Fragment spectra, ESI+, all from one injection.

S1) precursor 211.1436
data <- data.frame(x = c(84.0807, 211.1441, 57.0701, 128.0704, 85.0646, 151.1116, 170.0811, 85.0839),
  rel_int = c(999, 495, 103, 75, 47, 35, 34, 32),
  ann = c("C5H10N+", "precursor", "C4H9+", "C6H10NO2+ (loss of C5H9N)", "C5H9O+", NA, NA, NA))
Annotation: Ion formula C11H19N2O2+; adduct and structure open. (p = 0.99). Retention 235 s.

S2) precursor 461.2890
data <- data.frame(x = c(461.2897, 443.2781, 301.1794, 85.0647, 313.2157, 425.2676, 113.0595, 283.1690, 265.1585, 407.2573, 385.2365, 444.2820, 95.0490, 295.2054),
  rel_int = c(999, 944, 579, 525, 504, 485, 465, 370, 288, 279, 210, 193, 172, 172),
  ann = c("precursor", "C27H39O5+ (loss of H2O)", "C19H25O3+", "C5H9O+", "C21H29O2+", "C27H37O4+ (loss of 2 H2O)", "C6H9O2+", "C19H23O2+", NA, "C27H35O3+ (loss of 3 H2O)", "C24H33O4+ (loss of C3H8O2)", NA, "C6H7O+", "C21H27O+"))
Annotation: Ion formula C27H41O6+; adduct and structure open. (p = 1.00). Retention 236 s.

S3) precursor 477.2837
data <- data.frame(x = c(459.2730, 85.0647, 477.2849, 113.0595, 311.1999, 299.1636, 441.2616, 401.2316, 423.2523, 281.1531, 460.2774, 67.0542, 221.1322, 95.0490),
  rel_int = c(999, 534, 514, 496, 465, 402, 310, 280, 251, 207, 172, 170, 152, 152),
  ann = c("C27H39O6+ (loss of H2O)", "C5H9O+", "precursor", "C6H9O2+", "C21H27O2+", "C19H23O3+", "C27H37O5+ (loss of 2 H2O)", "C24H33O5+ (loss of C3H8O2)", "C27H35O4+ (loss of 3 H2O)", NA, NA, "C5H7+", "C17H17+", "C6H7O+"))
Annotation: Ion formula C27H41O7+; adduct and structure open. (p = 0.99). Retention 237 s.

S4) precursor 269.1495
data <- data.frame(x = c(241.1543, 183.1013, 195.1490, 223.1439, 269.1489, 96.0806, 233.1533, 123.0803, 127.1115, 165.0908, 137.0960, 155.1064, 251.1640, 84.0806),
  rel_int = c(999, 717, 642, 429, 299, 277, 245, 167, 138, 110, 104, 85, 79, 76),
  ann = c("C12H21N2O3+ (loss of CO)", "C10H15O3+ (loss of C3H6N2O)", "C11H19N2O+ (loss of C2H2O3)", "C12H19N2O2+ (loss of CH2O2)", "precursor", "C6H10N+", NA, "C8H11O+", "C8H15O+", "C10H13O2+", "C9H13O+", "C9H15O2+", NA, "C5H10N+"))
Annotation: Ion C13H21N2O4+, likely [M+H]+ of C13H20N2O4; structure open. (p = 0.88). Retention 239 s.
Candidates for C13H20N2O4 [M+H]+, with the chance of each: Gramipiperazine B, CCC(C)C1NC(=O)C2CCCC(C(=O)O)N2C1=O 0.24; CC(C)CC1NC(=O)C2CCCC(C(=O)O)N2C1=O (in silico) 0.03; something else 0.73

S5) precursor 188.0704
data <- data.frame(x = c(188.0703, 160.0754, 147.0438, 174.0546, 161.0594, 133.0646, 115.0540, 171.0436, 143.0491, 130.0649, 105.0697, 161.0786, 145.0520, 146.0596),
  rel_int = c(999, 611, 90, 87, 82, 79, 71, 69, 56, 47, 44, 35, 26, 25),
  ann = c("precursor", "C10H10NO+ (loss of CO)", "C9H7O2+ (loss of C2H3N)", "C10H8NO2+ (loss of CH2)", "C10H9O2+ (loss of HCN)", "C9H9O+ (loss of C2HNO)", "C9H7+ (loss of C2H3NO2)", "C11H7O2+ (loss of NH3)", "C10H7O+ (loss of CH3NO)", "C9H8N+ (loss of C2H2O2)", "C8H9+ (loss of C3HNO2)", NA, NA, "C9H8NO+ (loss of C2H2O)"))
Annotation: Ion formula C11H10NO2+; adduct and structure open. (p = 0.97). Retention 242 s.

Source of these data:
Organism: Alternaria
Instrument: Q Exactive
Study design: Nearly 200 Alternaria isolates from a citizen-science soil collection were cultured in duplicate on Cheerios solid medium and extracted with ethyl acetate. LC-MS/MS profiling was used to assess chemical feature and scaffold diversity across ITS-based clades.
Extract: ethyl acetate
Time: 3 weeks
Method: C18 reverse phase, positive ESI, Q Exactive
Material: fungal culture extract
Study: Chemical and Genetic Fungal Diversity
Keywords: LCMS, ALTERNARIA
Repository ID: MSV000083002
